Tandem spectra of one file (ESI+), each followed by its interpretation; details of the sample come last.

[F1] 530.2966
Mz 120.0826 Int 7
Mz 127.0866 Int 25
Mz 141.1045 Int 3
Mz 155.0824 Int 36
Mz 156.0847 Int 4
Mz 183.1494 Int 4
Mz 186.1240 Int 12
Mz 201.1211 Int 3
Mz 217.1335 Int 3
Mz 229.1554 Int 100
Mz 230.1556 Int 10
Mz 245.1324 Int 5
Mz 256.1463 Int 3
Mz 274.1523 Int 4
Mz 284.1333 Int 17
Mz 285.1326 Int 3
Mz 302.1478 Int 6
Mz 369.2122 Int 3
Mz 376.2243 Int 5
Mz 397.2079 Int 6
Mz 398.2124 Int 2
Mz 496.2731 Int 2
Ion C27H40N5O6+, likely [M+H]+ of C27H39N5O6; structure open. Likely class: Polypeptides. Confidence 0.95. tR 4.6 min.
Ranked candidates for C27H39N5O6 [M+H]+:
CCC(C)C(NC(=O)C1CCCN1C(=O)C(Cc1ccccc1)NC(=O)C1CCCN1C(=O)CN)C(=O)O (0.49)
CC(C)CC(NC(=O)C1CCCN1C(=O)C(Cc1ccccc1)NC(=O)C1CCCN1C(=O)CN)C(=O)O (0.21)
other (0.30)

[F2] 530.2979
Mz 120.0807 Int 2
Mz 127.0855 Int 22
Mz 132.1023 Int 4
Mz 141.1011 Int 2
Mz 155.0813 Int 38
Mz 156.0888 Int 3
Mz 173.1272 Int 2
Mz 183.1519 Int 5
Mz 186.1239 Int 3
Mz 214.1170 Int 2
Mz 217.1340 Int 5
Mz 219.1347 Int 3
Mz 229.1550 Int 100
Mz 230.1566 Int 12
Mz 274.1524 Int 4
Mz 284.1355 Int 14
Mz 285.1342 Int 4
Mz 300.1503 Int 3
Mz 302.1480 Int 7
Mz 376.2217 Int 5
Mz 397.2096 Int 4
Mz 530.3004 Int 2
Fragment formulas: 229.1550 C11H21N2O3+, 155.0813 C7H11N2O2+. Ion C27H40N5O6+, likely [M+H]+ of C27H39N5O6; structure open. Confidence 0.95. tR 4.6 min.
Ranked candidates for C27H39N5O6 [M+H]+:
CCC(C)C(NC(=O)C1CCCN1C(=O)C(Cc1ccccc1)NC(=O)C1CCCN1C(=O)CN)C(=O)O (0.49)
CC(C)CC(NC(=O)C1CCCN1C(=O)C(Cc1ccccc1)NC(=O)C1CCCN1C(=O)CN)C(=O)O (0.21)
other (0.30)

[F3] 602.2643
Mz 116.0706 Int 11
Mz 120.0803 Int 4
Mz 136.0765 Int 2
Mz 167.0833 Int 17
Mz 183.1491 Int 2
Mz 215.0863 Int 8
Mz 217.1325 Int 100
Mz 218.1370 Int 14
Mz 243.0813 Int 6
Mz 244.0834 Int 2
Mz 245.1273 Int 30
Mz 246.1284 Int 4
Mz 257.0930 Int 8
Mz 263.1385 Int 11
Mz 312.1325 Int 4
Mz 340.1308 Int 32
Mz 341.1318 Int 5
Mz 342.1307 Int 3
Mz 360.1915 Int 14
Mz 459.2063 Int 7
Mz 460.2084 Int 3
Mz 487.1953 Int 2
Ion C29H40N5O7S+, likely [M+H]+ of C29H39N5O7S; structure open. Confidence 0.98. tR 4.8 min.
Ranked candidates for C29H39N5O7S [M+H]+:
CSCCC(NC(=O)C1CCC(=O)N1)C(=O)N1CCCC1C(=O)NC(Cc1ccccc1)C(=O)N1CCCC1C(=O)O (in silico) (0.22)
other (0.78)

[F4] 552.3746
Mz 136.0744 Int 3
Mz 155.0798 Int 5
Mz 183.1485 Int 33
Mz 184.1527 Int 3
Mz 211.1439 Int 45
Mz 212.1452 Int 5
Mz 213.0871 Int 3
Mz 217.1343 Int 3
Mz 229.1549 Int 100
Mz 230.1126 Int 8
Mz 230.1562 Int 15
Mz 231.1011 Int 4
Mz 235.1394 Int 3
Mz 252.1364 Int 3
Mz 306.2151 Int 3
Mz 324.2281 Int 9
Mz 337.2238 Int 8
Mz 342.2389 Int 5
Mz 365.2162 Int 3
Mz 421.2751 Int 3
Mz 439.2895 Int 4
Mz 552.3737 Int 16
Assigned ions: 229.1549 C11H21N2O3+, 211.1439 C11H19N2O2+, 183.1485 C10H19N2O+. Ion C28H50N5O6+, likely [M+H]+ of C28H49N5O6; structure open. Confidence 0.95. tR 4.8 min.
Ranked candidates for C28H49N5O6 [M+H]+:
CC(C)CC(N)C(=O)N1CCCC1C(=O)NC(CC(C)C)C(=O)N1CCCC1C(=O)NC(CC(C)C)C(=O)O (0.33)
CCC(C)C(N)C(=O)N1CCCC1C(=O)NC(C(=O)N1CCCC1C(=O)NC(C(=O)O)C(C)CC)C(C)CC (in silico) (0.10)
other (0.57)

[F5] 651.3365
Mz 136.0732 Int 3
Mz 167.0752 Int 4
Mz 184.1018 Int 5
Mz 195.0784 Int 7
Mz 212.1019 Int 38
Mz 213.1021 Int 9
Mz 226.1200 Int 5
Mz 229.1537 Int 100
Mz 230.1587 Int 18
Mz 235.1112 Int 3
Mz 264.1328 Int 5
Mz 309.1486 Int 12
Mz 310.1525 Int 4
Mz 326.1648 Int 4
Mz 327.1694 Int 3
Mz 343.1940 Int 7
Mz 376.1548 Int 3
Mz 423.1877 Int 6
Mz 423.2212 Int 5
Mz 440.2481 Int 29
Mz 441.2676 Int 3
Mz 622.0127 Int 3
Ion C30H47N6O10+, likely [M+H]+ of C30H46N6O10; structure open. Confidence 0.93. tR 4.8 min.

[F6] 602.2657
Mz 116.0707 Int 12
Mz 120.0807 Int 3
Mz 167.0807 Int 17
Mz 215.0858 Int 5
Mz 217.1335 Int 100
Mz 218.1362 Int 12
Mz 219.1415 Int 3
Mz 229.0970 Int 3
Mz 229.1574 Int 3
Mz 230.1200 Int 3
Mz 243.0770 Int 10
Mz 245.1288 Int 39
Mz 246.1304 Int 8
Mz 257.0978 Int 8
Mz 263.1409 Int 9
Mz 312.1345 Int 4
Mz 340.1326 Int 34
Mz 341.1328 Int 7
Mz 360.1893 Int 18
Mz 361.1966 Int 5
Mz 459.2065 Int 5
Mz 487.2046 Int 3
Fragment formulas: 217.1335 C13H17N2O+, 167.0807 C8H11N2O2+. Ion C29H40N5O7S+, likely [M+H]+ of C29H39N5O7S; structure open. Confidence 0.97. tR 4.8 min.
Ranked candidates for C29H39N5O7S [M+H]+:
CSCCC(NC(=O)C1CCC(=O)N1)C(=O)N1CCCC1C(=O)NC(Cc1ccccc1)C(=O)N1CCCC1C(=O)O (in silico) (0.22)
other (0.78)

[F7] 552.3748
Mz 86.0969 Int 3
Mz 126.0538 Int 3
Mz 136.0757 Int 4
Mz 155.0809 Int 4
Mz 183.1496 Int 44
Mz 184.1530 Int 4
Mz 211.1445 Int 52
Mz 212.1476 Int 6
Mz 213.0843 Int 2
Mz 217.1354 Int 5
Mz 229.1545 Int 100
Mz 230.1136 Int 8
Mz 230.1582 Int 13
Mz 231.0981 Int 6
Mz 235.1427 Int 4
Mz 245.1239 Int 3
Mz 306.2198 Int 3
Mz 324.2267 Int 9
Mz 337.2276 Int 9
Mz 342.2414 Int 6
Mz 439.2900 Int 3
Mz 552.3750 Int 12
Main product ions: 342.2414 C22H32NO2+, 324.2267 C17H30N3O3+, 231.0981 C9H15N2O5+, 229.1545 C11H21N2O3+, 211.1445 C11H19N2O2+, 183.1496 C10H19N2O+. Ion C28H50N5O6+, likely [M+H]+ of C28H49N5O6; structure open. Confidence 0.90. tR 4.8 min.
Ranked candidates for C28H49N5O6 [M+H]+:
CC(C)CC(N)C(=O)N1CCCC1C(=O)NC(CC(C)C)C(=O)N1CCCC1C(=O)NC(CC(C)C)C(=O)O (0.11)
CCC(C)C(N)C(=O)N1CCCC1C(=O)NC(C(=O)N1CCCC1C(=O)NC(C(=O)O)C(C)CC)C(C)CC (in silico) (0.04)
other (0.85)

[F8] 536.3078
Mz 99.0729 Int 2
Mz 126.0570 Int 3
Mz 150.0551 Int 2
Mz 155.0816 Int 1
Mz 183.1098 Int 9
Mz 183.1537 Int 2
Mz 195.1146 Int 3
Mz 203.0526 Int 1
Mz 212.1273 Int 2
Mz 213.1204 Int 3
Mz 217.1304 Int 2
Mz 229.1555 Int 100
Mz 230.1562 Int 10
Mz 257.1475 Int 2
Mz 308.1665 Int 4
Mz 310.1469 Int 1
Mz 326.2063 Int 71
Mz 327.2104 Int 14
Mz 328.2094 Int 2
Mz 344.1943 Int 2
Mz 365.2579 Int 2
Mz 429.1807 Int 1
Ion C26H42N5O7+, likely [M+H]+ of C26H41N5O7; structure open. Likely class: Polypeptides. Confidence 0.97. tR 4.8 min.
Ranked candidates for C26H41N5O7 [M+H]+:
CCC(C)C(NC(=O)C1CCCN1C(=O)C1CCCN1C(=O)C(NC(=O)C1CCC(=O)N1)C(C)C)C(=O)O (in silico) (0.10)
CC(C)CC(NC(=O)C1CCCN1C(=O)C1CCCN1C(=O)C(NC(=O)C1CCC(=O)N1)C(C)C)C(=O)O (in silico) (0.06)
other (0.84)

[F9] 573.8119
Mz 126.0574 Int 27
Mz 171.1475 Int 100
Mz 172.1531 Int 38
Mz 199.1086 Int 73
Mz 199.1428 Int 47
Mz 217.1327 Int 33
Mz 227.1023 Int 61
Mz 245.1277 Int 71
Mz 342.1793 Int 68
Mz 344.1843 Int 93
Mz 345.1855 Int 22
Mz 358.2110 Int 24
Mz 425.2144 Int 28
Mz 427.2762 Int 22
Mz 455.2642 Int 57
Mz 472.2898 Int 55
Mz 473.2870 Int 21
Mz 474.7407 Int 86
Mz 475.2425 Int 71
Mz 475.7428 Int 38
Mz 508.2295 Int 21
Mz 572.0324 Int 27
Unassigned. tR 5.0 min.

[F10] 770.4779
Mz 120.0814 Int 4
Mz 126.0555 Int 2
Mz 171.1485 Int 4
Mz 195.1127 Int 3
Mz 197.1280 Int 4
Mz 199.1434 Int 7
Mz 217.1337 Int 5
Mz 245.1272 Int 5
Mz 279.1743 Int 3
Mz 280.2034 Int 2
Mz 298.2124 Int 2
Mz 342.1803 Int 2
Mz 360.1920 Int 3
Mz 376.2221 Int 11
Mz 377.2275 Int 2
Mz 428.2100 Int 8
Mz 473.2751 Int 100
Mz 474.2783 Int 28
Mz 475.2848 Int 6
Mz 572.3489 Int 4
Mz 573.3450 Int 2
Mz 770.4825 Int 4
Ion C40H64N7O8+, likely [M+H]+ of C40H63N7O8; structure open. Likely class: Polypeptides. Confidence 0.96. tR 5.2 min.
Ranked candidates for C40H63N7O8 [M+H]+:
CC(C)CC(NC(=O)C(Cc1ccccc1)NC(=O)C1CCCN1C(=O)C1CCCN1C(=O)C(NC(=O)C(NC(=O)C(N)C(C)C)C(C)C)C(C)C)C(=O)O (in silico) (0.15)
other (0.85)

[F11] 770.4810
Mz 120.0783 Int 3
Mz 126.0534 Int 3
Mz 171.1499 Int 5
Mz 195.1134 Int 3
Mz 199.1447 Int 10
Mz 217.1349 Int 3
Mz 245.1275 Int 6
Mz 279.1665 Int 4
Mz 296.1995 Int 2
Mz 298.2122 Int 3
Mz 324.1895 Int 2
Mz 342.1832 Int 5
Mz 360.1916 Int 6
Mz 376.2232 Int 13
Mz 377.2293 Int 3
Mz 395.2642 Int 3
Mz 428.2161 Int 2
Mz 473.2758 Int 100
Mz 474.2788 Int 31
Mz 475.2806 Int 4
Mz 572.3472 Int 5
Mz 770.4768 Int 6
Ion C40H64N7O8+, likely [M+H]+ of C40H63N7O8; structure open. Likely class: Polypeptides. Confidence 0.96. tR 5.2 min.
Ranked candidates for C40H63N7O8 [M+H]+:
CC(C)CC(NC(=O)C(Cc1ccccc1)NC(=O)C1CCCN1C(=O)C1CCCN1C(=O)C(NC(=O)C(NC(=O)C(N)C(C)C)C(C)C)C(C)C)C(=O)O (in silico) (0.15)
other (0.85)

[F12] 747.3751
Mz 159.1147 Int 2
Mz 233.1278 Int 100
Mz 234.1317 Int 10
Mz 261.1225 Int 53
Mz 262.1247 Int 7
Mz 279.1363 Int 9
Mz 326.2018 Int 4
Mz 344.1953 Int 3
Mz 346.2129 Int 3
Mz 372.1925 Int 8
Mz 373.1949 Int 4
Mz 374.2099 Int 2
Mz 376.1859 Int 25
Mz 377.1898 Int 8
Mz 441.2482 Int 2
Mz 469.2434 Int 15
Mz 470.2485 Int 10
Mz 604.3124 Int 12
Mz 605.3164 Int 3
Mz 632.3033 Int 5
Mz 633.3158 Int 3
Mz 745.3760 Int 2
Main product ions: 632.3033 C34H42N5O7+, 261.1225 C14H17N2O3+, 233.1278 C13H17N2O2+. Ion C39H51N6O9+, likely [M+H]+ of C39H50N6O9; structure open. Likely class: Polypeptides. Confidence 0.95. tR 5.3 min.

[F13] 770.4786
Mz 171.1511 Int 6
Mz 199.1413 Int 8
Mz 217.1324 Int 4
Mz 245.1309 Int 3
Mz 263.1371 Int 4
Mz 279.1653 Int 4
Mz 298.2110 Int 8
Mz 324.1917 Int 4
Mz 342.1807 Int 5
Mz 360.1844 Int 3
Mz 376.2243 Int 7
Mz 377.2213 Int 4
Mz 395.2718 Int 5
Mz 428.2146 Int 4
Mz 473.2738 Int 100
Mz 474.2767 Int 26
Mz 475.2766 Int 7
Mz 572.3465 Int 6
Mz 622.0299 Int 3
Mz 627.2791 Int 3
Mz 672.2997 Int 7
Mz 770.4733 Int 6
Main product ions: 298.2110 C15H28N3O3+, 279.1653 C10H23N4O5+. Ion C40H64N7O8+, likely [M+H]+ of C40H63N7O8; structure open. Likely class: Polypeptides. Confidence 0.93. tR 5.3 min.
Ranked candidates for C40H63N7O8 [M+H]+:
CC(C)CC(NC(=O)C(Cc1ccccc1)NC(=O)C1CCCN1C(=O)C1CCCN1C(=O)C(NC(=O)C(NC(=O)C(N)C(C)C)C(C)C)C(C)C)C(=O)O (in silico) (0.15)
other (0.85)

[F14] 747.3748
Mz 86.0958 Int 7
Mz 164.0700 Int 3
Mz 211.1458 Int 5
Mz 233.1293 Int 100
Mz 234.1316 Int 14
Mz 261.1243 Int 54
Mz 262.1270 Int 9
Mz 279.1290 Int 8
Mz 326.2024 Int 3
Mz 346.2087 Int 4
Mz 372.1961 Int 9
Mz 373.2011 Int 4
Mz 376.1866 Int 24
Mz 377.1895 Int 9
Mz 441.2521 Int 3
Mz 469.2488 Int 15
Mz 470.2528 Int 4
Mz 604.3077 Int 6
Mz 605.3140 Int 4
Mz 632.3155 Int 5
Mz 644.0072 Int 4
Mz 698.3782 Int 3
Ion C39H51N6O9+, likely [M+H]+ of C39H50N6O9; structure open. Likely class: Polypeptides. Confidence 0.95. tR 5.3 min.

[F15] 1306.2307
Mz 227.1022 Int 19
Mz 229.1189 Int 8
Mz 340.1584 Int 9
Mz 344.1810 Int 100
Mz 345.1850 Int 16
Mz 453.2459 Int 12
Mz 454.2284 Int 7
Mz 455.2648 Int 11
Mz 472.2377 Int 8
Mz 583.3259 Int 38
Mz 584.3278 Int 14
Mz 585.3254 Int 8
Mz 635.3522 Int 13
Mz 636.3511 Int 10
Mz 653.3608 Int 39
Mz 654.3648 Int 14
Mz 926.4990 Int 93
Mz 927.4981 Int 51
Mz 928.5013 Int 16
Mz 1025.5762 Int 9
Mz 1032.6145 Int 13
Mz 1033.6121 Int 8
Unassigned. tR 5.8 min.

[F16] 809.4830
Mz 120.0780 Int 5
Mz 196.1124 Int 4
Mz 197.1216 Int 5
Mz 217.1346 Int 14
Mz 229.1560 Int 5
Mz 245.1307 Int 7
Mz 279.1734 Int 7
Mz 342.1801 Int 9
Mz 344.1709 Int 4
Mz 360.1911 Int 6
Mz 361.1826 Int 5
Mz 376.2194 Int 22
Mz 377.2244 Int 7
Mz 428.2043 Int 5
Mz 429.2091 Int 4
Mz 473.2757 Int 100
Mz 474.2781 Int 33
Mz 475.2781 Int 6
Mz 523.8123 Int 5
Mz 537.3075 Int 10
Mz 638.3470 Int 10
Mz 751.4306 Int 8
Unassigned. tR 5.9 min.

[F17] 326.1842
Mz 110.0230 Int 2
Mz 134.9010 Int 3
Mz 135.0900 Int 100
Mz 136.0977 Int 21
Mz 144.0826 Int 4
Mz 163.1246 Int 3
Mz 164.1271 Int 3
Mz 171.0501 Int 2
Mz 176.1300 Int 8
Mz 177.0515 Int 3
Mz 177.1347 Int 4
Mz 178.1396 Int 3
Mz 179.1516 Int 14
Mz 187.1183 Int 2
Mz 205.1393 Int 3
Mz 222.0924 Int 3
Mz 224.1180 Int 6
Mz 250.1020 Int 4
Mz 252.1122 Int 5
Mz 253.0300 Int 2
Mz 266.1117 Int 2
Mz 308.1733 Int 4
Peaks explained: 252.1122 C15H14N3O+, 224.1180 C14H14N3+, 135.0900 C8H11N2+. Ion C19H24N3O2+, likely [M+H]+ of C19H23N3O2; structure open. Likely class: Indoles and derivatives. Confidence 0.96. tR 6.0 min.
Ranked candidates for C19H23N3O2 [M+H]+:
Cc1nc(CC(C)C)c(CC2(O)C(=O)Nc3ccccc32)nc1C (in silico) (0.15)
other (0.85)

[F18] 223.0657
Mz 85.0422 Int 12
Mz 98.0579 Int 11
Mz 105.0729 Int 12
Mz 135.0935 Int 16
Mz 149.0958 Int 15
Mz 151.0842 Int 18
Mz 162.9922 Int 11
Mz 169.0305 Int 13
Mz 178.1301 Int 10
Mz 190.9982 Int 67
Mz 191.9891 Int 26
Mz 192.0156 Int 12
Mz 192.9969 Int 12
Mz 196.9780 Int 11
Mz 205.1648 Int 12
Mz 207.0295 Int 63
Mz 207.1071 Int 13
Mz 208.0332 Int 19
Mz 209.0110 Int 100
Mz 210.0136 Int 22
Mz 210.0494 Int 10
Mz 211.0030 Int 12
Unknown. tR 6.0 min.

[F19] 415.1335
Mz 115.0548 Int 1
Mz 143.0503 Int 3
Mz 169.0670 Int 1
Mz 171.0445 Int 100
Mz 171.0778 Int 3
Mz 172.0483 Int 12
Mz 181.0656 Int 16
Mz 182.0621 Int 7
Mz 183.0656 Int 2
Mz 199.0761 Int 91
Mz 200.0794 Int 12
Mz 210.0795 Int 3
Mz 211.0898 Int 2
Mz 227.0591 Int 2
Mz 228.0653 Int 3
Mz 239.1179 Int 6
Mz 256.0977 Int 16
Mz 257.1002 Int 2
Fragments: 239.1179 C15H15N2O+, 211.0898 C10H15N2OS+, 210.0795 C7H16NO4S+, 199.0761 C10H15O2S+, 182.0621 C9H12NOS+, 171.0445 C11H7O2+. [M+H]+, C21H22N2O5S, OC(=O)C1N2C(=O)C(NC(=O)c3c(OCC)ccc4ccccc34)C2SC1(C)C, nafcillin [level 2]. Class: Carboxylic acids and derivatives. tR 6.0 min.

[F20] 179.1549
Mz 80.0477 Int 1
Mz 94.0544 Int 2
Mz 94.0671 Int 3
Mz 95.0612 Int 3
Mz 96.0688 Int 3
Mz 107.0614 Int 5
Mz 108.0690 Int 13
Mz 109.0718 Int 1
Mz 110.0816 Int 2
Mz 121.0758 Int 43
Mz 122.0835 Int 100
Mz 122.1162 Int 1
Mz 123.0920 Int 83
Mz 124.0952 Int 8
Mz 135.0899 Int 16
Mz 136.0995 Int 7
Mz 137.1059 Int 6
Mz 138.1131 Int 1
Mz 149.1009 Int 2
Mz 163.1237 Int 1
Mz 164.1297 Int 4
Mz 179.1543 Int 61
Ion C11H19N2+, likely [M+H]+ of C11H18N2; structure open. Likely class: Diazines. Confidence 0.99. tR 6.0 min.
Ranked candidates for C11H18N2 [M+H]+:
Cc1cnc(C)c(CCC(C)C)n1 (0.48)
3,5-dimethyl-2-(3-methylbutyl)pyrazine, Cc1cnc(CCC(C)C)c(C)n1 (0.12)
5-Isopentyl-2,3-dimethylpyrazine, Cc1ncc(CCC(C)C)nc1C (0.04)
other (0.36)

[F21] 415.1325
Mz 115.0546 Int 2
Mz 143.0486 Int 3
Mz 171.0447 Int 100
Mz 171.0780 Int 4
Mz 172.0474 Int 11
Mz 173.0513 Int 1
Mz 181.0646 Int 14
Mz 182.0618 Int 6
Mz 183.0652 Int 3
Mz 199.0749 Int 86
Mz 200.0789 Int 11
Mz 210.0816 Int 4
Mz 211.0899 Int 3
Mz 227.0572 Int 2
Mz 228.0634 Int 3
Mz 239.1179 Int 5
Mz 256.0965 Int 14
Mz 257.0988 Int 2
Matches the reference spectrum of nafcillin. Formula C21H22N2O5S, ion [M+H]+, structure CCOc1ccc2ccccc2c1C(=O)NC1C(=O)N2C1SC(C)(C)C2C(=O)O. (Organic acids and derivatives / Carboxylic acids and derivatives). tR 6.1 min.

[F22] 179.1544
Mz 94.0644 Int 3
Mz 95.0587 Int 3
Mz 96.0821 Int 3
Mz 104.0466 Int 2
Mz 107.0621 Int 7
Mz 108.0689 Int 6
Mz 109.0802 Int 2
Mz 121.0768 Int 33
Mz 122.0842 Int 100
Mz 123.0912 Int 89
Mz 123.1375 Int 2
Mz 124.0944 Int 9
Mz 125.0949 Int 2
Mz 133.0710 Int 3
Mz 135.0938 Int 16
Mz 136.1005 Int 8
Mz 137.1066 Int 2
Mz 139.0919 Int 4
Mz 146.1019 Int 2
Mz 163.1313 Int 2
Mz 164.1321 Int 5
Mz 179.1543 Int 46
Ion C11H19N2+, likely [M+H]+ of C11H18N2; structure open. Likely class: Diazines. Confidence 0.99. tR 6.1 min.
Ranked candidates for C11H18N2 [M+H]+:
Cc1cnc(C)c(CCC(C)C)n1 (0.48)
3,5-dimethyl-2-(3-methylbutyl)pyrazine, Cc1cnc(CCC(C)C)c(C)n1 (0.12)
5-Isopentyl-2,3-dimethylpyrazine, Cc1ncc(CCC(C)C)nc1C (0.04)
other (0.36)

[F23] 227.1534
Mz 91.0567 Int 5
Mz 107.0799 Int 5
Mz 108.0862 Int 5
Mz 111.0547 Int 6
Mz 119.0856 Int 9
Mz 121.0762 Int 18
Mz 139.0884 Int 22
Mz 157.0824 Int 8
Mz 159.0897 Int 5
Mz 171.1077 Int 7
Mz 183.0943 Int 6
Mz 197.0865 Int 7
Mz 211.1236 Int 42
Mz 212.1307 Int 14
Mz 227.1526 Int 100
Ion C15H19N2+, likely [M+H]+ of C15H18N2; structure open. Confidence 0.90. tR 6.2 min.

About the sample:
Organism or sample type: Staphylococcus aureus
Mass spectrometer: impact
This injection: medium: RPMI + 10% LB; strain: D712; time: 4.00 h; method: positive polarity, MS2
Project: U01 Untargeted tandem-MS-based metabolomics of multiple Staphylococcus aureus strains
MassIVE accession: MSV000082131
